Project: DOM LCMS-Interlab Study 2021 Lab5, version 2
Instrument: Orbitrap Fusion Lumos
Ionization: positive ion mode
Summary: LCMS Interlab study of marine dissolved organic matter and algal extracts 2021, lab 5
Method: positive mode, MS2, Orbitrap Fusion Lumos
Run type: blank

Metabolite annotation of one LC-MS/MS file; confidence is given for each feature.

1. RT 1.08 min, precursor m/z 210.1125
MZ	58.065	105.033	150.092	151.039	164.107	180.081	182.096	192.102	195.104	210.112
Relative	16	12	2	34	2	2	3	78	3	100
ann	C3H8N+	C7H5O+	-	C8H7O3+	-	-	-	C11H14NO2+	-	C11H16NO3+ (precursor)
Call: Ion formula C11H16NO3+; adduct and structure open. Confidence 1.00.

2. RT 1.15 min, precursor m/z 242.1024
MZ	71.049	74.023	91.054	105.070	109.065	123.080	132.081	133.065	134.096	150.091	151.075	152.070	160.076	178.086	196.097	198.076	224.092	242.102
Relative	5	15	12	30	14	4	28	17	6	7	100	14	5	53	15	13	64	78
ann	C4H7O+	C2H4NO2+	C7H7+	C8H9+	C7H9O+	C8H11O+	C9H10N+	C9H9O+	C9H12N+	C9H12NO+	C9H11O2+	C8H10NO2+	C10H10NO+	C10H12NO2+	C10H14NO3+	C9H12NO4+	C11H14NO4+	C11H16NO5+ (precursor)
Call: Ion C11H16NO5+, likely [M+H]+ of C11H15NO5; structure open. Likely class: Carboxylic acids and derivatives. Confidence 0.86.
Possible structures for C11H15NO5 [M+H]+ (probability): CC(=CC=O)C1CNC(C(=O)O)C1CC(=O)O: 0.32; other: 0.68

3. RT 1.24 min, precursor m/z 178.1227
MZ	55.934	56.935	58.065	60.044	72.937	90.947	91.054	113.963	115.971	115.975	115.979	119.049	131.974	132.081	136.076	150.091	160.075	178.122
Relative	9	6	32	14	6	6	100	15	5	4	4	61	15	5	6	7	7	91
ann	-	-	C3H8N+	C2H6NO+	-	-	C7H7+	-	-	-	-	C8H7O+	-	C9H10N+	C8H10NO+	C9H12NO+	-	C11H16NO+ (precursor)
Call: Ion C11H16NO+, likely [M+H]+ of C11H15NO; structure open. Confidence 0.97.
